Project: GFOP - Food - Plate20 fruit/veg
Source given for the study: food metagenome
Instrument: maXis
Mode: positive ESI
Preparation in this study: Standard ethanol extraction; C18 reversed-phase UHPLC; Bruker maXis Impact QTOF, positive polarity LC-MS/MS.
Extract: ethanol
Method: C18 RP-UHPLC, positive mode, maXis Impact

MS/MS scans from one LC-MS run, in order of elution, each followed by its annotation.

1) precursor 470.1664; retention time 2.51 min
strong (>30%): 291.088 [C18H13NO3+•] 139.038 [C7H7O3+]
medium (5-30%): 292.091 207.064 165.052 147.044 [C9H7O2+] 123.045 [C7H7O2+]
weak (<5%): 249.076 [C13H13O5+] 148.048 124.049
ID: Composition C21H28NO11+; not identified further. Confidence 1.00.

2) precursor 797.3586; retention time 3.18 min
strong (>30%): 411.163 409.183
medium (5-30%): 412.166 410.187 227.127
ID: Unknown.

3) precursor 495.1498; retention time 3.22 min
strong (>30%): 139.039 [C7H7O3+]
medium (5-30%): 291.085 207.066 [C11H11O4+] 165.053 147.044 [C9H7O2+] 140.042 123.044 [C7H7O2+]
weak (<5%): 127.039 [C6H7O3+]
ID: Ion C23H27O12+, likely [M+H]+ of C23H26O12; structure open. Class: Flavonoids. Confidence 0.98.

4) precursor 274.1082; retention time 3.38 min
strong (>30%): 228.102 [C14H14NO2+]
medium (5-30%): 274.108 [precursor] 229.104 211.074 201.092 [C13H13O2+] 136.032 126.059 125.049
weak (<5%): 110.034
ID: Composition C15H16NO4+; not identified further. Confidence 0.99.
Chance of each structure for C15H15NO4 [M+H]+: 2-[(1,4-dioxonaphthalen-2-yl)amino]-3-methylbutanoic acid, CC(C)C(NC1=CC(=O)c2ccccc2C1=O)C(=O)O: 8% | Cc1cc(O)cc(=O)n1C(Cc1ccccc1)C(=O)O: 4% | something else: 88%

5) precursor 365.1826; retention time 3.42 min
strong (>30%): 191.070 [C11H11O3+]
medium (5-30%): 365.186 [precursor] 192.073 175.119 [C6H15N4O2+] 163.073
ID: Ion C17H25N4O5+, likely [M+H]+ of C17H24N4O5; structure open. Confidence 0.97.
Chance of each structure for C17H24N4O5 [M+H]+: COc1ccc(C=CC(=O)NC(CCCNC(=N)N)C(=O)O)cc1OC (in silico): 14% | something else: 86%

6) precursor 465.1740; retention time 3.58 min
strong (>30%): 465.174 [precursor] 303.120 [C15H20NaO5+]
medium (5-30%): 305.063 [C13H14NaO7+] 304.123 303.047 [C13H12NaO7+] 259.058 [C12H12NaO5+] 231.065 [C13H11O4+] 195.028 185.042 [C6H10NaO5+] 153.018 [C7H5O4+]
ID: Ion C21H30NaO10+, likely [M+Na]+ of C21H30O10; structure open. Confidence 0.98.

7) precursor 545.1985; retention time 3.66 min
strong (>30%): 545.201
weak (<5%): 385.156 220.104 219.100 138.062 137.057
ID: Not annotated.

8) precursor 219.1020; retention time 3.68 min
strong (>30%): 189.092 174.067 [C11H10O2+•] 158.072 [C11H10O+•] 157.064 [C11H9O+] 145.064 [C10H9O+] 141.070 [C11H9+] 131.086 [C10H11+] 129.070 [C10H9+] 128.062 [C10H8+•]
medium (5-30%): 115.054 [C9H7+]
ID: Composition C13H15O3+; not identified further. Confidence 1.00.

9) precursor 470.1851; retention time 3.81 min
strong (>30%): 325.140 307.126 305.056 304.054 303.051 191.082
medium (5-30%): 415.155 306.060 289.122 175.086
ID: Unknown.

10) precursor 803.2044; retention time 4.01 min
strong (>30%): 339.107 [C16H19O8+] 303.049 [C15H11O7+] 177.054 [C10H9O3+]
medium (5-30%): 340.110 321.100 304.054 178.058
ID: Composition C37H39O20+; not identified further. Confidence 0.99.

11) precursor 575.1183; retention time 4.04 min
strong (>30%): 395.075 [C21H15O8+]
medium (5-30%): 423.071 [C22H15O9+] 407.075 [C22H15O8+] 396.080 353.069 311.054 [C17H11O6+] 299.057 297.038 283.061 [C16H11O5+] 123.043 [C7H7O2+]
ID: [M+H]+ of C30H22O12; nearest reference O=C1Oc2cc(O)c3c(c2C12c1c(O)cc(O)cc1OC2c1ccc(O)c(O)c1)OC(c1ccc(O)c(O)c1)C(O)C3, or a close isomer.

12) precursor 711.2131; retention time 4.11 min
strong (>30%): 303.050 [C15H11O7+]
medium (5-30%): 304.053 302.997 [C10H7O11+] 249.145 247.118 [C11H19O6+] 229.107 [C11H17O5+] 211.096 [C11H15O4+] 145.047 127.037 85.066
ID: Composition C32H39O18+; not identified further. Confidence 0.98.

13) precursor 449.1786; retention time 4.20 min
strong (>30%): 449.179 [precursor]
medium (5-30%): 269.114 [C15H18NaO3+] 213.054 203.054 [C8H11O6+]
weak (<5%): 447.258 287.127 [C17H19O4+] 271.124 271.094 [C14H16NaO4+]
ID: Ion C21H30NaO9+, likely [M+Na]+ of C21H30O9; structure open. Confidence 0.96.

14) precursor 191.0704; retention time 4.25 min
strong (>30%): 191.071 [precursor] 163.076 [C10H11O2+] 148.051 [C9H8O2+•] 147.043 [C9H7O2+] 133.028 [C8H5O2+] 132.057 [C9H8O+•] 120.056 [C8H8O+•] 119.049 [C8H7O+] 91.054 [C7H7+]
medium (5-30%): 118.041 [C8H6O+•]
ID: Composition C11H11O3+; not identified further. Confidence 1.00.

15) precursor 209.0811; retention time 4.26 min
strong (>30%): 191.070 [C11H11O3+] 163.075 [C10H11O2+] 148.051 [C9H8O2+•] 132.057 [C9H8O+•]
medium (5-30%): 160.052 [C10H8O2+•] 147.044 [C9H7O2+ coumaroyl acylium] 133.028 [C8H5O2+] 120.057 [C8H8O+•] 119.049 [C8H7O+] 105.034 [C7H5O+]
ID: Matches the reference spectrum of 3,4-Dimethoxycinnamic acid. Formula C11H12O4, ion [M+H]+, structure COc1ccc(C=CC(=O)O)cc1OC.

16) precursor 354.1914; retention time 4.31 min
strong (>30%): 205.086 [C12H13O3+] 177.092 [C11H13O2+] 163.075 [C10H11O2+] 159.081 [C11H11O+] 135.080 [C9H11O+] 117.070 [C9H9+] 86.096 [C5H12N+]
medium (5-30%): 290.176 [C17H24NO3+] 206.091 187.076 [C12H11O2+]
ID: Ion C18H28NO6+, likely [M+H]+ of C18H27NO6; structure open. Confidence 0.88.

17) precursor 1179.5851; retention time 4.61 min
strong (>30%): 440.363 439.357 [C30H47O2+] 422.346 421.347 [C30H45O+] 205.071 [C8H13O6+]
medium (5-30%): 457.368 [C30H49O3+] 187.059 [C8H11O5+] 163.059 [C6H11O5+] 145.049 [C6H9O4+] 141.018 [C6H5O4+]
ID: Ion C56H91O26+, likely [M+H]+ of C56H90O26; structure open. Confidence 0.94.

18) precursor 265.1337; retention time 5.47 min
strong (>30%): 248.106 [C17H14NO+] 220.111 [C16H14N+] 203.085 [C16H11+] 174.079 [C10H10N2O+•]
medium (5-30%): 202.080 173.072 [C10H9N2O+] 145.075 [C9H9N2+] 117.072 115.053 104.050 [C7H6N+]
ID: Ion C17H17N2O+, likely [M+H]+ of C17H16N2O; structure open. Confidence 0.97.

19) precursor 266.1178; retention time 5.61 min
strong (>30%): 248.107 [C17H14NO+] 220.113 [C16H14N+] 175.063 [C10H9NO2+•]
medium (5-30%): 230.098 205.101 [C16H13+] 203.085 [C16H11+] 193.102 [C15H13+] 117.070 [C9H9+] 115.054 [C9H7+] 91.055 [C7H7+]
ID: Ion C17H16NO2+, likely [M+H]+ of C17H15NO2; structure open. Confidence 0.94.

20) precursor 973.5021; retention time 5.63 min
strong (>30%): 442.377 441.374 [C30H49O2+] 424.366 423.362 [C30H47O+] 353.072 [C12H17O12+] 177.039 [C6H9O6+] 159.029 [C6H7O5+] 141.018 [C6H5O4+]
medium (5-30%): 335.062 317.051 [C12H13O10+]
ID: Ion C48H77O20+, likely [M+H]+ of C48H76O20; structure open. Confidence 0.99.
